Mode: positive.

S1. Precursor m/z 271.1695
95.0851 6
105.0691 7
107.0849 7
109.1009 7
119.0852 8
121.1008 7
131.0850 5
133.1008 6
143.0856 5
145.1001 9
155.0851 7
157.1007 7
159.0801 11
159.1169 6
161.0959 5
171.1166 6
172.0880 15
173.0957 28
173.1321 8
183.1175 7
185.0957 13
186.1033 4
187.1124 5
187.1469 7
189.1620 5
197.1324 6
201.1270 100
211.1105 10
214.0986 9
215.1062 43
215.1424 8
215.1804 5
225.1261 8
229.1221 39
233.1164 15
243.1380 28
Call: Composition C18H23O2+; not identified further. Confidence 1.00. Retention 640 s.
Assigned peaks: 95.0851: C7H11+; 105.0691: C8H9+; 107.0849: C8H11+; 109.1009: C8H13+; 119.0852: C9H11+; 121.1008: C9H13+; 131.0850: C10H11+; 133.1008: C10H13+; 143.0856: C11H11+; 145.1001: C11H13+; 155.0851: C12H11+; 157.1007: C12H13+; 159.0801: C11H11O+; 159.1169: C12H15+; 161.0959: C11H13O+; 171.1166: C13H15+; 172.0880: C12H12O+•; 173.0957: C12H13O+ (C6H10O lost); 173.1321: C13H17+ (C5H6O2 lost); 185.0957: C13H13O+ (C5H10O lost); 187.1469: C14H19+ (C4H4O2 lost); 197.1324: C15H17+ (C3H6O2 lost); 201.1270: C14H17O+ (C4H6O lost); 211.1105: C15H15O+ (C3H8O lost); 215.1062: C14H15O2+ (C4H8 lost); 215.1424: C15H19O+ (C3H4O lost); 225.1261: C16H17O+ (C2H6O lost); 229.1221: C15H17O2+ (C3H6 lost); 243.1380: C16H19O2+ (C2H4 lost)

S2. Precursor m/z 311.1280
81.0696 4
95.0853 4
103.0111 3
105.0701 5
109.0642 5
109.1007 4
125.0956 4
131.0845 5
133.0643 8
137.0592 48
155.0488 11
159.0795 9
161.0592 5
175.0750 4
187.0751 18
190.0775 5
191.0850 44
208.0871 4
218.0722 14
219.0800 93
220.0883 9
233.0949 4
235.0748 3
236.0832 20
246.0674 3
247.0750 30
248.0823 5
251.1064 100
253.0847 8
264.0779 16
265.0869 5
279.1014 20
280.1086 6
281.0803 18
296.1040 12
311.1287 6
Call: Composition C19H19O4+; not identified further. Confidence 1.00. Retention 639 s.
Assigned peaks: 81.0696: C6H9+; 95.0853: C7H11+; 105.0701: C8H9+; 109.0642: C7H9O+; 109.1007: C8H13+; 131.0845: C10H11+; 133.0643: C9H9O+; 137.0592: C8H9O2+; 155.0488: C11H7O+; 159.0795: C11H11O+; 161.0592: C10H9O2+; 175.0750: C11H11O2+; 187.0751: C12H11O2+; 191.0850: C15H11+; 218.0722: C16H10O+•; 219.0800: C16H11O+ (C3H8O3 lost); 233.0949: C17H13O+ (C2H6O3 lost); 236.0832: C16H12O2+•; 247.0750: C17H11O2+ (C2H8O2 lost); 251.1064: C17H15O2+ (C2H4O2 lost); 253.0847: C16H13O3+ (C3H6O lost); 264.0779: C17H12O3+•; 279.1014: C18H15O3+ (CH4O lost); 281.0803: C17H13O4+ (C2H6 lost); 296.1040: C18H16O4+•; 311.1287: C19H19O4+ precursor

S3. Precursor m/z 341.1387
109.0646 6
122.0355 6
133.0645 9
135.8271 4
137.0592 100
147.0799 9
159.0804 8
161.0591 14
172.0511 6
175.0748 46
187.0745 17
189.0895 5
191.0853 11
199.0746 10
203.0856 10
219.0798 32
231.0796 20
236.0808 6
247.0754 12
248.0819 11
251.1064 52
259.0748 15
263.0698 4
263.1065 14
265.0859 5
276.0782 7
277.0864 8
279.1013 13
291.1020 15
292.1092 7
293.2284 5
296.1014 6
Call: Composition C20H21O5+; not identified further. Confidence 1.00. Retention 623 s.
Assigned peaks: 109.0646: C7H9O+; 133.0645: C9H9O+; 137.0592: C8H9O2+; 147.0799: C10H11O+; 159.0804: C11H11O+; 161.0591: C10H9O2+; 175.0748: C11H11O2+; 187.0745: C12H11O2+; 189.0895: C12H13O2+; 191.0853: C15H11+; 199.0746: C13H11O2+; 203.0856: C16H11+; 219.0798: C16H11O+; 231.0796: C17H11O+; 247.0754: C17H11O2+ (C3H10O3 lost); 248.0819: C17H12O2+•; 251.1064: C17H15O2+ (C3H6O3 lost); 259.0748: C18H11O2+ (C2H10O3 lost); 263.0698: C17H11O3+ (C3H10O2 lost); 263.1065: C18H15O2+ (C2H6O3 lost); 265.0859: C17H13O3+ (C3H8O2 lost); 279.1013: C18H15O3+ (C2H6O2 lost)

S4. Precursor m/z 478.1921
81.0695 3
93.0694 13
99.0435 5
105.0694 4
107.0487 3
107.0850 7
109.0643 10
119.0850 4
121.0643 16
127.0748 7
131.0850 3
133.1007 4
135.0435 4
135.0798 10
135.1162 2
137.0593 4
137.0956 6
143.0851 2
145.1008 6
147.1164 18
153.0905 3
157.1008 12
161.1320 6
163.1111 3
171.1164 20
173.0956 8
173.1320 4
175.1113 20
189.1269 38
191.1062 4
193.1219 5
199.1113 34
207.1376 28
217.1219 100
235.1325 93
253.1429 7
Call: Best ion formula, uncertain: C20H32NO12+. Confidence 0.73. Retention 635 s.
Assigned peaks: 93.0694: C7H9+; 99.0435: C5H7O2+; 107.0850: C8H11+; 109.0643: C7H9O+; 119.0850: C9H11+; 121.0643: C8H9O+; 127.0748: C7H11O2+; 133.1007: C10H13+; 135.0435: C8H7O2+; 135.0798: C9H11O+; 137.0956: C9H13O+; 145.1008: C11H13+; 147.1164: C11H15+; 157.1008: C12H13+; 161.1320: C12H17+; 171.1164: C13H15+; 173.0956: C12H13O+; 173.1320: C13H17+; 175.1113: C12H15O+; 189.1269: C13H17O+; 193.1219: C12H17O2+; 199.1113: C14H15O+; 207.1376: C13H19O2+; 217.1219: C14H17O2+; 235.1325: C14H19O3+; 253.1429: C14H21O4+

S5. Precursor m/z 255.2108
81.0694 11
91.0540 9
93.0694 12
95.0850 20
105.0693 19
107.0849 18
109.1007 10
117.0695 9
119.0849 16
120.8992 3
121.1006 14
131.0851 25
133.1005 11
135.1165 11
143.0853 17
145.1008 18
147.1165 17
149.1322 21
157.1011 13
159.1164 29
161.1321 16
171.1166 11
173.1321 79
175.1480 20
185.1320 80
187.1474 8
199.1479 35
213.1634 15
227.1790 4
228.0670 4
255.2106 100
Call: Composition C19H27+; not identified further. Confidence 1.00. Retention 633 s.
Assigned peaks: 81.0694: C6H9+; 91.0540: C7H7+; 93.0694: C7H9+; 95.0850: C7H11+; 105.0693: C8H9+; 107.0849: C8H11+; 109.1007: C8H13+; 117.0695: C9H9+; 119.0849: C9H11+; 121.1006: C9H13+; 131.0851: C10H11+; 133.1005: C10H13+; 135.1165: C10H15+; 143.0853: C11H11+; 145.1008: C11H13+; 147.1165: C11H15+; 149.1322: C11H17+; 157.1011: C12H13+ (C7H14 lost); 159.1164: C12H15+ (C7H12 lost); 161.1321: C12H17+ (C7H10 lost); 171.1166: C13H15+ (C6H12 lost); 173.1321: C13H17+ (C6H10 lost); 175.1480: C13H19+ (C6H8 lost); 185.1320: C14H17+ (C5H10 lost); 187.1474: C14H19+ (C5H8 lost); 199.1479: C15H19+ (C4H8 lost); 213.1634: C16H21+ (C3H6 lost); 227.1790: C17H23+ (C2H4 lost); 255.2106: C19H27+ precursor

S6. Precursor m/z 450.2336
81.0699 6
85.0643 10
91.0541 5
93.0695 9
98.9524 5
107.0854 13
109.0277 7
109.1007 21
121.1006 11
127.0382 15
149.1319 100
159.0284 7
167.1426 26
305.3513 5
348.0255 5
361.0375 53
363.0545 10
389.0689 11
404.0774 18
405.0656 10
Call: Ion C20H36NO10+, likely [M+NH4]+ of C20H32O10; structure open. Confidence 0.92. Retention 630 s.
Assigned peaks: 81.0699: C6H9+; 85.0643: C5H9O+; 91.0541: C7H7+; 93.0695: C7H9+; 107.0854: C8H11+; 109.0277: C6H5O2+; 109.1007: C8H13+; 121.1006: C9H13+; 127.0382: C6H7O3+; 149.1319: C11H17+; 159.0284: C6H7O5+; 167.1426: C11H19O+

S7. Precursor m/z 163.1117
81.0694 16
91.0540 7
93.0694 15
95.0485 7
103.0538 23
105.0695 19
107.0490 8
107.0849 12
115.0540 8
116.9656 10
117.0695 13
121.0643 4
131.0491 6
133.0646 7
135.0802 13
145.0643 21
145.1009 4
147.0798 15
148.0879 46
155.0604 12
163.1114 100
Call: Composition C11H15O+; not identified further. Confidence 1.00. Retention 641 s.
Assigned peaks: 81.0694: C6H9+ (C5H6O lost); 91.0540: C7H7+ (C4H8O lost); 93.0694: C7H9+ (C4H6O lost); 95.0485: C6H7O+ (C5H8 lost); 103.0538: C8H7+ (C3H8O lost); 105.0695: C8H9+ (C3H6O lost); 107.0490: C7H7O+ (C4H8 lost); 107.0849: C8H11+ (C3H4O lost); 115.0540: C9H7+ (C2H8O lost); 117.0695: C9H9+ (C2H6O lost); 121.0643: C8H9O+ (C3H6 lost); 133.0646: C9H9O+ (C2H6 lost); 135.0802: C9H11O+ (C2H4 lost); 145.1009: C11H13+ (H2O lost); 147.0798: C10H11O+ (CH4 lost); 148.0879: C10H12O+•; 163.1114: C11H15O+ precursor

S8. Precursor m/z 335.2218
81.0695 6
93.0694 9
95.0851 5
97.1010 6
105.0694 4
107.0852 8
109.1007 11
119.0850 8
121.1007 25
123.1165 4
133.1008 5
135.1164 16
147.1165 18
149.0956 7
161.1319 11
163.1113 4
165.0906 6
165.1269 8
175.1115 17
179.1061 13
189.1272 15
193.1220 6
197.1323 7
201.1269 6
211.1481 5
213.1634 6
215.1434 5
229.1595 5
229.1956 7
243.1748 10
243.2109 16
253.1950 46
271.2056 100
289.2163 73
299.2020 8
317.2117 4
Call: Ion C20H31O4+, likely [M+H]+ of C20H30O4; structure open. Confidence 0.91. Retention 634 s.
Assigned peaks: 81.0695: C6H9+; 93.0694: C7H9+; 95.0851: C7H11+; 97.1010: C7H13+; 105.0694: C8H9+; 107.0852: C8H11+; 109.1007: C8H13+; 119.0850: C9H11+; 121.1007: C9H13+; 123.1165: C9H15+; 133.1008: C10H13+; 135.1164: C10H15+; 147.1165: C11H15+; 149.0956: C10H13O+; 161.1319: C12H17+; 163.1113: C11H15O+; 165.0906: C10H13O2+; 165.1269: C11H17O+; 175.1115: C12H15O+; 179.1061: C11H15O2+; 189.1272: C13H17O+; 193.1220: C12H17O2+; 201.1269: C14H17O+; 213.1634: C16H21+; 253.1950: C19H25+ (CH6O4 lost); 271.2056: C19H27O+ (CH2O2 + H2O lost)
Candidates for C20H30O4 [M+H]+, with the chance of each: C=CC1(C)CC(O)C2(CCC3C(C)(C(=O)O)CCCC3(C)C2=O)C1: 0.11; 8alpha-8-Hydroxy-12-oxo-13-abieten-18-oic acid, CC(C)C1=CC2(O)CCC3C(C)(C(=O)O)CCCC3(C)C2CC1=O: 0.05; CC1C(=O)C23CCC4C(C)(C(=O)O)CCCC4(C)C2(O)CCC1C3: 0.04; not listed: 0.80

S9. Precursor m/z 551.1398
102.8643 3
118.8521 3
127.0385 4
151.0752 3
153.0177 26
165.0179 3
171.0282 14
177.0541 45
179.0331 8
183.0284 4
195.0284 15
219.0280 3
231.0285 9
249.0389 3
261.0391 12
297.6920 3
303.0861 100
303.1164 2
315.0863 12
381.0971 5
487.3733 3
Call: Ion C25H27O14+, likely [M+H]+ of C25H26O14; structure open. Class: Flavonoids. Confidence 0.96. Retention 635 s.
Assigned peaks: 127.0385: C6H7O3+; 153.0177: C7H5O4+; 171.0282: C7H7O5+; 177.0541: C10H9O3+; 179.0331: C9H7O4+; 183.0284: C8H7O5+; 195.0284: C9H7O5+; 231.0285: C12H7O5+; 261.0391: C13H9O6+; 303.0861: C16H15O6+
Candidates for C25H26O14 [M+H]+, with the chance of each: COc1ccc(C2CC(=O)c3c(O)cc(OC4OC(COC(=O)CC(=O)O)C(O)C(O)C4O)cc3O2)cc1O (in silico): 0.19; not listed: 0.81

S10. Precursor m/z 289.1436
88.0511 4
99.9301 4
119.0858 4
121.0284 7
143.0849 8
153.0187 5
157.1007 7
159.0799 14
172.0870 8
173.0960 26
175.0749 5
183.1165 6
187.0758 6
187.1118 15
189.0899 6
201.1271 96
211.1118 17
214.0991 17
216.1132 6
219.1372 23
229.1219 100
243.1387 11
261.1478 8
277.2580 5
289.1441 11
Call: Composition C17H21O4+; not identified further. Confidence 1.00. Retention 643 s.
Assigned peaks: 119.0858: C9H11+; 121.0284: C7H5O2+; 143.0849: C11H11+; 153.0187: C7H5O4+; 157.1007: C12H13+; 159.0799: C11H11O+; 173.0960: C12H13O+; 175.0749: C11H11O2+; 183.1165: C14H15+; 187.1118: C13H15O+; 189.0899: C12H13O2+; 201.1271: C14H17O+ (C3H4O3 lost); 211.1118: C15H15O+ (C2H6O3 lost); 219.1372: C14H19O2+ (C3H2O2 lost); 229.1219: C15H17O2+ (C2H4O2 lost); 261.1478: C16H21O3+ (CO lost); 289.1441: C17H21O4+ precursor

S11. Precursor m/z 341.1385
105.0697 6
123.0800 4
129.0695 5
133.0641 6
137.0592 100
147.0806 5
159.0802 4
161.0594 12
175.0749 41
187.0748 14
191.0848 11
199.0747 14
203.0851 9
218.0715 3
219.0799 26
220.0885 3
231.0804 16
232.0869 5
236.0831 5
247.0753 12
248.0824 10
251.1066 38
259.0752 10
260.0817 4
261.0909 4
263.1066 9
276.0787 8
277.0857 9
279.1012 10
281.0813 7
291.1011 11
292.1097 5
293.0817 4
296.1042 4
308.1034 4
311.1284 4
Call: Composition C20H21O5+; not identified further. Confidence 1.00. Retention 641 s.
Assigned peaks: 105.0697: C8H9+; 123.0800: C8H11O+; 129.0695: C10H9+; 133.0641: C9H9O+; 137.0592: C8H9O2+; 147.0806: C10H11O+; 159.0802: C11H11O+; 161.0594: C10H9O2+; 175.0749: C11H11O2+; 187.0748: C12H11O2+; 191.0848: C15H11+; 199.0747: C13H11O2+; 203.0851: C16H11+; 219.0799: C16H11O+; 231.0804: C17H11O+; 247.0753: C17H11O2+ (C3H10O3 lost); 248.0824: C17H12O2+•; 251.1066: C17H15O2+ (C3H6O3 lost); 259.0752: C18H11O2+ (C2H10O3 lost); 261.0909: C18H13O2+ (C2H8O3 lost); 263.1066: C18H15O2+ (C2H6O3 lost); 277.0857: C18H13O3+ (C2H8O2 lost); 279.1012: C18H15O3+ (C2H6O2 lost); 291.1011: C19H15O3+ (CH6O2 lost)
Candidates for C20H22O6 [M+H-H2O]+, with the chance of each: Dehydrodiconiferyl alcohol, COc1cc(C2Oc3c(OC)cc(C=CCO)cc3C2CO)ccc1O: 0.10; COc1cc(C2Oc3cc(C=CCO)cc(OC)c3C2CO)ccc1O: 0.03; not listed: 0.87

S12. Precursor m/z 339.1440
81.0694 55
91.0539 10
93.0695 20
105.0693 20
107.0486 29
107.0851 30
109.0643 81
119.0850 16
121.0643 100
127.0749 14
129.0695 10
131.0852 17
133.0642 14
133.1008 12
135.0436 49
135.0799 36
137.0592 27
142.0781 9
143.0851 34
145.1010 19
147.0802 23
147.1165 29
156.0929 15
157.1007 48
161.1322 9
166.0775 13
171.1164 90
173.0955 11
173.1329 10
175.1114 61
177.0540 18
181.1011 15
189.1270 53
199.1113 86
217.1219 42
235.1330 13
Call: Ion C17H23O7+, likely [M+H]+ of C17H22O7; structure open. Confidence 0.85. Retention 635 s.
Assigned peaks: 81.0694: C6H9+; 91.0539: C7H7+; 93.0695: C7H9+; 105.0693: C8H9+; 107.0486: C7H7O+; 107.0851: C8H11+; 109.0643: C7H9O+; 119.0850: C9H11+; 121.0643: C8H9O+; 127.0749: C7H11O2+; 129.0695: C10H9+; 131.0852: C10H11+; 133.0642: C9H9O+; 133.1008: C10H13+; 135.0436: C8H7O2+; 135.0799: C9H11O+; 137.0592: C8H9O2+; 143.0851: C11H11+; 145.1010: C11H13+; 147.0802: C10H11O+; 147.1165: C11H15+; 156.0929: C12H12+•; 157.1007: C12H13+; 161.1322: C12H17+; 166.0775: C13H10+•; 171.1164: C13H15+; 173.0955: C12H13O+; 175.1114: C12H15O+; 177.0540: C10H9O3+; 181.1011: C14H13+; 189.1270: C13H17O+; 199.1113: C14H15O+; 217.1219: C14H17O2+; 235.1330: C14H19O3+

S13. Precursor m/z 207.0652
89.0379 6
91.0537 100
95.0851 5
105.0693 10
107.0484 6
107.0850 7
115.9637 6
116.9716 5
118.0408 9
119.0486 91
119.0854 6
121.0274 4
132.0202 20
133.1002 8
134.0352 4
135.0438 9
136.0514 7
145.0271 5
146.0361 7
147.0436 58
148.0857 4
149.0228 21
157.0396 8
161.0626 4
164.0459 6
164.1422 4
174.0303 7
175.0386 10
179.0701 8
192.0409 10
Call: Composition C11H11O4+; not identified further. Class: Cinnamic acids and derivatives. Confidence 1.00. Retention 643 s.
Assigned peaks: 89.0379: C7H5+; 91.0537: C7H7+; 105.0693: C8H9+; 107.0484: C7H7O+; 107.0850: C8H11+ (C3O4 lost); 119.0486: C8H7O+ (C3H4O3 lost); 119.0854: C9H11+ (C2O4 lost); 121.0274: C7H5O2+ (C4H6O2 lost); 135.0438: C8H7O2+ (C3H4O2 lost); 145.0271: C9H5O2+ (C2H6O2 lost); 147.0436: C9H7O2+ (C2H4O2 lost); 149.0228: C8H5O3+ (C3H6O lost); 175.0386: C10H7O3+ (CH4O lost); 179.0701: C10H11O3+ (CO lost)

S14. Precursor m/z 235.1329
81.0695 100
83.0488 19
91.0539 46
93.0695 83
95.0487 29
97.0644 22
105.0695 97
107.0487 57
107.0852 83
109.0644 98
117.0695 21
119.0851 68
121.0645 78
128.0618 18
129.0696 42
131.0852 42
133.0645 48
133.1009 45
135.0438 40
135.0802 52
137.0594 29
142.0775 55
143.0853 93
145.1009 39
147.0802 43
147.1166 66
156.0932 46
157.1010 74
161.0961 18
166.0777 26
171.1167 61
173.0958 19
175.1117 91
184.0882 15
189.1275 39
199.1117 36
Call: Composition C14H19O3+; not identified further. Confidence 1.00. Retention 632 s.
Assigned peaks: 81.0695: C6H9+; 83.0488: C5H7O+; 91.0539: C7H7+; 93.0695: C7H9+; 95.0487: C6H7O+; 97.0644: C6H9O+; 105.0695: C8H9+; 107.0487: C7H7O+; 107.0852: C8H11+; 109.0644: C7H9O+; 117.0695: C9H9+; 119.0851: C9H11+; 121.0645: C8H9O+; 128.0618: C10H8+•; 129.0696: C10H9+; 131.0852: C10H11+; 133.0645: C9H9O+; 133.1009: C10H13+; 135.0438: C8H7O2+; 135.0802: C9H11O+; 137.0594: C8H9O2+ (C6H10O lost); 142.0775: C11H10+•; 143.0853: C11H11+ (C3H8O3 lost); 145.1009: C11H13+ (C3H6O3 lost); 147.0802: C10H11O+ (C4H8O2 lost); 147.1166: C11H15+ (C3H4O3 lost); 156.0932: C12H12+•; 157.1010: C12H13+ (C2H6O3 lost); 161.0961: C11H13O+ (C3H6O2 lost); 166.0777: C13H10+•; 171.1167: C13H15+ (CH2O2 + H2O lost); 173.0958: C12H13O+ (C2H6O2 lost); 175.1117: C12H15O+ (C2H4O2 lost); 184.0882: C13H12O+•; 189.1275: C13H17O+ (CH2O2 lost); 199.1117: C14H15O+ (2 H2O lost)

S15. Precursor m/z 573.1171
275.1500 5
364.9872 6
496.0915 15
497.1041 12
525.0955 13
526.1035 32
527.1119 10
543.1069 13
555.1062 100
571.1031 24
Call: Unknown. Retention 635 s.

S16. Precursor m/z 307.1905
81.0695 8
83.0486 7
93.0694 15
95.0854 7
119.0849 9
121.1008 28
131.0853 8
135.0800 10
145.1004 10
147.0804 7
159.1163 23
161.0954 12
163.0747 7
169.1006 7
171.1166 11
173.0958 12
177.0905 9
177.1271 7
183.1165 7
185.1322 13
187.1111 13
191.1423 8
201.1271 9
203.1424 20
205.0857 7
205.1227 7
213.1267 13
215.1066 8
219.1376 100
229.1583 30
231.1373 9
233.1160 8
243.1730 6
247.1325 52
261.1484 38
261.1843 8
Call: Composition C18H27O4+; not identified further. Confidence 0.96. Retention 639 s.
Assigned peaks: 81.0695: C6H9+; 83.0486: C5H7O+; 93.0694: C7H9+; 95.0854: C7H11+; 119.0849: C9H11+; 121.1008: C9H13+; 131.0853: C10H11+; 135.0800: C9H11O+; 145.1004: C11H13+; 147.0804: C10H11O+; 159.1163: C12H15+; 161.0954: C11H13O+; 163.0747: C10H11O2+; 171.1166: C13H15+; 173.0958: C12H13O+; 177.0905: C11H13O2+; 177.1271: C12H17O+; 185.1322: C14H17+; 187.1111: C13H15O+; 191.1423: C13H19O+; 201.1271: C14H17O+; 203.1424: C14H19O+; 205.0857: C12H13O3+; 213.1267: C15H17O+ (C3H10O3 lost); 219.1376: C14H19O2+ (C4H8O2 lost); 229.1583: C16H21O+ (C2H6O3 lost); 231.1373: C15H19O2+ (C3H8O2 lost); 233.1160: C14H17O3+ (C4H10O lost); 243.1730: C17H23O+ (CH2O2 + H2O lost); 247.1325: C15H19O3+ (C3H8O lost); 261.1484: C16H21O3+ (C2H6O lost); 261.1843: C17H25O2+ (CH2O2 lost)

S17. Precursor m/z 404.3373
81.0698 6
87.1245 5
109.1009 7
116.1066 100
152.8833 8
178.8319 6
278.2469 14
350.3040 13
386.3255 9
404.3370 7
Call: Ion C22H46NO5+, likely [M+H]+ of C22H45NO5; structure open. Confidence 0.77. Retention 632 s.
Assigned peaks: 81.0698: C6H9+; 109.1009: C8H13+; 116.1066: C6H14NO+; 350.3040: C22H40NO2+ (3 H2O lost); 386.3255: C22H44NO4+ (H2O lost); 404.3370: C22H46NO5+ precursor

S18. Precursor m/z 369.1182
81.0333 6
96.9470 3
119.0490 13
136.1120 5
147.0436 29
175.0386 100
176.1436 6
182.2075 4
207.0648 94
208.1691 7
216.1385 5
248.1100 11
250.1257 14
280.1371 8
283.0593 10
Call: Composition C17H21O9+; not identified further. Class: Cinnamic acids and derivatives. Confidence 1.00. Retention 643 s.
Assigned peaks: 81.0333: C5H5O+; 119.0490: C8H7O+; 147.0436: C9H7O2+; 175.0386: C10H7O3+; 207.0648: C11H11O4+; 283.0593: C16H11O5+ (CH10O4 lost)

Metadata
Organism or sample type: Sorghum bicolor
MS platform: Orbitrap Fusion
Run details: strain: accession PI29; method: HSS T3 reversed-phase LC, positive ESI, Orbitrap Fusion; material: root
Data set: Sorghum Root Metabolomics
